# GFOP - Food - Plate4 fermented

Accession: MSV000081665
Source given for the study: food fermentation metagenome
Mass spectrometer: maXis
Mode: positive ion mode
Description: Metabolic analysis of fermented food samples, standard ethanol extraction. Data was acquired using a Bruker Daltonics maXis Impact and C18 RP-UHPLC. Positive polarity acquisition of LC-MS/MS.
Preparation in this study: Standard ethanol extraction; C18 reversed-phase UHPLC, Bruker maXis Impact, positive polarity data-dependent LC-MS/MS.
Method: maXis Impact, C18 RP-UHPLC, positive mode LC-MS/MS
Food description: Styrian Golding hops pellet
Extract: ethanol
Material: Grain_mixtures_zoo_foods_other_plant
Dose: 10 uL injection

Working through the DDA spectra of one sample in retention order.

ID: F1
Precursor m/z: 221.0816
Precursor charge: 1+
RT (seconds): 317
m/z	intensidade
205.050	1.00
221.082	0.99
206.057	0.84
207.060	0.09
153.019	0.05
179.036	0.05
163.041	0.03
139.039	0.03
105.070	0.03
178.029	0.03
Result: The ion is C12H13O4+.
Peak formulas, by exact mass: 221.082 = precursor; 206.057 = C11H10O4+•; 205.050 = C11H9O4+ (CH4 lost); 179.036 = C9H7O4+ (C3H6 lost); 153.019 = C7H5O4+ (C5H8 lost)

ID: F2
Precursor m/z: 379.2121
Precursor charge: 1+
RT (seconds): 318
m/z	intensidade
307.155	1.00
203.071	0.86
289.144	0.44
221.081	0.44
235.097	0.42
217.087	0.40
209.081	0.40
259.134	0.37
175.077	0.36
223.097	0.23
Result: Likely formula C21H30O6 ([M+H]+, ion C21H31O6+).
Peak formulas, by exact mass: 307.155 = C17H23O5+ (C4H8O lost); 289.144 = C17H21O4+ (C4H10O2 lost); 259.134 = C16H19O3+; 235.097 = C13H15O4+; 223.097 = C12H15O4+; 221.081 = C12H13O4+; 217.087 = C13H13O3+; 209.081 = C11H13O4+; 203.071 = C12H11O3+

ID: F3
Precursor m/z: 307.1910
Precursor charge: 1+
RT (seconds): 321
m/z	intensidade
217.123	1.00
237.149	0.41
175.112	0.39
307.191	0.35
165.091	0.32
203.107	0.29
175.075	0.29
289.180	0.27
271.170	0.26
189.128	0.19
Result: The ion is C18H27O4+.
Peak formulas, by exact mass: 307.191 = precursor; 289.180 = C18H25O3+ (H2O lost); 271.170 = C18H23O2+ (2 H2O lost); 237.149 = C14H21O3+ (C4H6O lost); 217.123 = C14H17O2+ (C4H10O2 lost); 203.107 = C13H15O2+; 189.128 = C13H17O+; 175.112 = C12H15O+; 175.075 = C11H11O2+; 165.091 = C10H13O2+

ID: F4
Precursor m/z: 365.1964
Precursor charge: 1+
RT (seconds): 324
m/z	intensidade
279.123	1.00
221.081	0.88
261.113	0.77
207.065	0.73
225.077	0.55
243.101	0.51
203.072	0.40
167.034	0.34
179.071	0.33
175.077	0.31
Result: Likely formula C20H28O6 ([M+H]+, ion C20H29O6+).
Chance of each structure for C20H28O6 [M+H]+: 36% CC(C)=CCC1(O)C(=O)C(C(=O)C(C)C)=C(O)C2=C1OC(C(C)(C)O)C2; 5% CC(C)=CCC1(O)C(=O)C(C(=O)C(C)C)=C(O)C2=C1OC(C)(C)C(O)C2; 59% something else
Peak formulas, by exact mass: 279.123 = C15H19O5+ (C5H10O lost); 261.113 = C15H17O4+; 225.077 = C11H13O5+; 221.081 = C12H13O4+; 207.065 = C11H11O4+; 179.071 = C10H11O3+; 175.077 = C11H11O2+; 167.034 = C8H7O4+

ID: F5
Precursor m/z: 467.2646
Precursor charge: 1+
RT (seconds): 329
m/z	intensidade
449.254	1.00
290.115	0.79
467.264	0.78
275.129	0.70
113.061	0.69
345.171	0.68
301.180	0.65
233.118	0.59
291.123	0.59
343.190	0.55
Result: Likely formula C25H38O8 ([M+H]+, ion C25H39O8+).
Peak formulas, by exact mass: 467.264 = precursor; 449.254 = C25H37O7+ (H2O lost); 301.180 = C19H25O3+; 291.123 = C16H19O5+; 290.115 = C16H18O5+•; 275.129 = C16H19O4+; 233.118 = C14H17O3+; 113.061 = C6H9O2+

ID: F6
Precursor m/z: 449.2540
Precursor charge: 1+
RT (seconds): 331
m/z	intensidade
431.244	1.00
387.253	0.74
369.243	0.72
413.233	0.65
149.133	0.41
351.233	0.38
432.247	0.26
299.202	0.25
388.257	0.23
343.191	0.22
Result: The ion is C25H37O7+.
Peak formulas, by exact mass: 431.244 = C25H35O6+ (H2O lost); 413.233 = C25H33O5+ (2 H2O lost); 387.253 = C24H35O4+ (CH2O3 lost); 369.243 = C24H33O3+ (CH4O4 lost); 351.233 = C24H31O2+ (CH6O5 lost); 343.191 = C21H27O4+; 299.202 = C20H27O2+; 149.133 = C11H17+

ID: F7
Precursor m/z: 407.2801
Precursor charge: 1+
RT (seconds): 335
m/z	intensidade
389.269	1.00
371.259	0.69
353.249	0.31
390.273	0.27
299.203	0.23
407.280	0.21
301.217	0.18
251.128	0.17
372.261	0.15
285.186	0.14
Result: The ion is C24H39O5+.
Peak formulas, by exact mass: 407.280 = precursor; 389.269 = C24H37O4+ (H2O lost); 371.259 = C24H35O3+ (2 H2O lost); 353.249 = C24H33O2+ (3 H2O lost); 301.217 = C20H29O2+; 251.128 = C14H19O4+

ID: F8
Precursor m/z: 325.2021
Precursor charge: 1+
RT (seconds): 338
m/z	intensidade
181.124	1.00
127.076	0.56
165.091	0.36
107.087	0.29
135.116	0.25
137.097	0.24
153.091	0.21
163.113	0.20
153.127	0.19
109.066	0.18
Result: The ion is C18H29O5+.
Peak formulas, by exact mass: 181.124 = C11H17O2+; 163.113 = C11H15O+; 153.127 = C10H17O+; 153.091 = C9H13O2+; 137.097 = C9H13O+; 127.076 = C7H11O2+; 109.066 = C7H9O+
